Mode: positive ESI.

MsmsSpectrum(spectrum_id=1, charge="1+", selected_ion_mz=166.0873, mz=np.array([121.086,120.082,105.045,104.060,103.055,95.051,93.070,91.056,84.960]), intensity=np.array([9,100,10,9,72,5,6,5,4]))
Putatively Phenylalanine (C9H11NO2, [M+H]+): NC(Cc1ccccc1)C(=O)O. Belongs to Organic acids and derivatives / Carboxylic acids and derivatives. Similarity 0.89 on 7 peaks. Retention 0.5 min.
Fragment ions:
120.082 = C8H10N+ phenylalanine immonium
103.055 = C8H7+ loss of CH5NO2
93.070 = C7H9+ from *Cc1ccccc1
91.056 = C7H7+ benzyl/tropylium

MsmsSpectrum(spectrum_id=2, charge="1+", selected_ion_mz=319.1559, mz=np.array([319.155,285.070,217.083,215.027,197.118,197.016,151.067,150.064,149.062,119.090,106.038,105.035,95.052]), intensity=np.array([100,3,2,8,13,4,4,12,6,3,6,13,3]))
Ion C16H24NaO5+, likely [M+Na]+ of C16H24O5; structure open. Class: Benzene and substituted derivatives. (p = 0.95). Retention 5.1 min.
Candidates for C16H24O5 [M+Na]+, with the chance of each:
2-[2-(2-propoxyethoxy)ethoxy]ethyl benzoate, CCCOCCOCCOCCOC(=O)c1ccccc1 (in silico) 0.13
2-[2-(2-hydroxypropoxy)propoxy]propyl benzoate, CC(O)COC(C)COC(C)COC(=O)c1ccccc1 0.08
CC(CO)OCC(C)OCC(C)OC(=O)c1ccccc1 0.06
2-[2-(2-propan-2-yloxyethoxy)ethoxy]ethyl benzoate, CC(C)OCCOCCOCCOC(=O)c1ccccc1 0.05
other 0.68
Fragment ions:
319.155 = precursor
217.083 = C11H14NaO3+
197.118 = C11H17O3+
105.035 = C7H5O+

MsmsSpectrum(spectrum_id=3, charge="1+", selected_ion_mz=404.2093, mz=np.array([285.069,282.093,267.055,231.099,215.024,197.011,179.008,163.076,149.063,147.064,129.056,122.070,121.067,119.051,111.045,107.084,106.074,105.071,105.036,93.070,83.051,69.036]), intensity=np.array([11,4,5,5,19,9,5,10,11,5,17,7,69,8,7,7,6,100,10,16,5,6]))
Ion C22H30NO6+, likely [M+NH4]+ of C22H26O6; structure open. (p = 0.93). Retention 5.4 min.
Candidates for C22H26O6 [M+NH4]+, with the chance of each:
Cc1ccc(C2OC3COC(c4ccc(C)cc4)OC3C(C(O)CO)O2)cc1 0.47
Cc1ccc(C2OCC(C(O)C(O)C3COC(c4ccc(C)cc4)O3)O2)cc1 0.09
Cc1ccccc1C1OC2COC(c3ccccc3C)OC2C(C(O)CO)O1 0.04
Cc1ccc(C2OCC(C3OC(c4ccc(C)cc4)OC3C(O)CO)O2)cc1 0.03
other 0.37
Fragment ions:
163.076 = C10H11O2+
147.064 = C6H11O4+
129.056 = C6H9O3+
121.067 = C8H9O+
119.051 = C8H7O+
111.045 = C6H7O2+
107.084 = C8H11+
105.071 = C8H9+
93.070 = C7H9+
83.051 = C5H7O+

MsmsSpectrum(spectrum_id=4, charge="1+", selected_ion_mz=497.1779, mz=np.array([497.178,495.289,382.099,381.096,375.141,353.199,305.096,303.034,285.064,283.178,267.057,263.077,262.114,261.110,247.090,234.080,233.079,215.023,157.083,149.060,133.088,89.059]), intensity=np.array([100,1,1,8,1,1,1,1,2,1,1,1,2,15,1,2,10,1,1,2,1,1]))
Ion C25H30NaO9+, likely [M+Na]+ of C25H30O9; structure open. Class: Benzene and substituted derivatives. (p = 0.91). Retention 5.6 min.
Fragment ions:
497.178 = precursor
381.096 = C19H18NaO7+
157.083 = C6H14NaO3+
149.060 = C9H9O2+
89.059 = C4H9O2+

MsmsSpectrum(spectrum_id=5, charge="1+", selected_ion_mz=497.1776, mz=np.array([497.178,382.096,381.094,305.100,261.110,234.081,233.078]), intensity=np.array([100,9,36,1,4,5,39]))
Ion C25H30NaO9+, likely [M+Na]+ of C25H30O9; structure open. Class: Benzene and substituted derivatives. (p = 0.92). Retention 5.7 min.
Fragment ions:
497.178 = precursor
381.094 = C19H18NaO7+
233.078 = C11H14NaO4+

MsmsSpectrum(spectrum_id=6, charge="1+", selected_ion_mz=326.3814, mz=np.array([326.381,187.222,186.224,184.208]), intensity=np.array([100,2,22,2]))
[M]+ of C22H48N: Didecyl-dimethylammonium, CCCCCCCCCC[N+](C)(C)CCCCCCCCCC, or an isomer much like it. Class: Organonitrogen compounds. (p = 0.96). Retention 7.9 min.
Candidates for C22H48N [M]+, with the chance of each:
Didecyl-dimethylammonium, CCCCCCCCCC[N+](C)(C)CCCCCCCCCC 0.96
other 0.04
Fragment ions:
326.381 = precursor
186.224 = C12H28N+
184.208 = C12H26N+

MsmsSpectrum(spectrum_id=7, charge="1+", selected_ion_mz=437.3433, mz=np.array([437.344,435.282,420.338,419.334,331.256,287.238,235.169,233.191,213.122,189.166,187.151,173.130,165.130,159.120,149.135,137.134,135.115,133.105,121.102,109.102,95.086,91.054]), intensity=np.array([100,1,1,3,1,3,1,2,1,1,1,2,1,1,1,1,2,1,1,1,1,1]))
Ion formula C30H45O2+; adduct and structure open. (p = 0.92). Retention 8.9 min.
Candidates, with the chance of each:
CC1CCC2(C)CCC3(C)C(=CC=C4C5(C)CC=CC(C)(C(=O)O)C5CCC43C)C2C1C as [M+H]+ 0.07
Ganoderic Acid Y, CC(=CCCC(C)C1CCC2(C)C3=CCC4C(C)(CCC(O)C4(C)C)C3=CCC12C)C(=O)O as [M+H-H2O]+ 0.03
CC1(C)CCC2(C(=O)O)CCC3(C)C(=CC=C4C5(C)CC=CC(C)(C)C5CCC43C)C2C1 as [M+H]+ 0.03
other 0.87
Fragment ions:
437.344 = precursor
419.334 = C30H43O+ loss of H2O
287.238 = C20H31O+
235.169 = C15H23O2+
233.191 = C16H25O+
189.166 = C14H21+
165.130 = C11H17O+
137.134 = C10H17+
121.102 = C9H13+
109.102 = C8H13+
95.086 = C7H11+
91.054 = C7H7+

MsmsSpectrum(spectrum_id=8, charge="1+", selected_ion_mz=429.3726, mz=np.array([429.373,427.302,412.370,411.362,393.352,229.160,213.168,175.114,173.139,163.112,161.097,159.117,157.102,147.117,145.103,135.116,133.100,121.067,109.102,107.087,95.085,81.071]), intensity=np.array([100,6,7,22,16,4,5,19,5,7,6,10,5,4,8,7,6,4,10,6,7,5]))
Ion C29H49O2+, likely [M+H]+ of C29H48O2; structure open. Class: Steroids and steroid derivatives. (p = 0.84). Retention 9.5 min.
Candidates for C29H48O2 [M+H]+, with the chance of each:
CCC(CCC(C)C1CCC2C3C(=O)C=C4CC(O)CCC4(C)C3CCC12C)C(C)C 0.23
6alpha-hydroxystigmast-4-en-3-one, CCC(CCC(C)C1CCC2C3CC(O)C4=CC(=O)CCC4(C)C3CCC12C)C(C)C 0.10
CCC(CCC(C)C1CCC2C3C(C=O)=C4CC(O)CCC4(C)C3CCC12C)C(C)C 0.05
other 0.62
Fragment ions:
429.373 = precursor
411.362 = C29H47O+ loss of H2O
393.352 = C29H45+ loss of 2 H2O
229.160 = C16H21O+
175.114 = C12H15O+
163.112 = C11H15O+
161.097 = C11H13O+
159.117 = C12H15+
157.102 = C12H13+
147.117 = C11H15+
135.116 = C10H15+
133.100 = C10H13+
121.067 = C8H9O+
109.102 = C8H13+
107.087 = C8H11+
95.085 = C7H11+
81.071 = C6H9+

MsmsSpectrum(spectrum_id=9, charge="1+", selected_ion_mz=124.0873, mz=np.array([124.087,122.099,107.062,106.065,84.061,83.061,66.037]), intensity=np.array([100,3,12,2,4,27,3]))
Ion formula C6H10N3+; adduct and structure open. (p = 1.00). Retention 12.2 min.
Fragment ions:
124.087 = precursor
107.062 = C6H7N2+ loss of NH3
83.061 = C4H7N2+ loss of C2H3N

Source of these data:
Sample origin: Homo sapiens
MS platform: maXis
Preparation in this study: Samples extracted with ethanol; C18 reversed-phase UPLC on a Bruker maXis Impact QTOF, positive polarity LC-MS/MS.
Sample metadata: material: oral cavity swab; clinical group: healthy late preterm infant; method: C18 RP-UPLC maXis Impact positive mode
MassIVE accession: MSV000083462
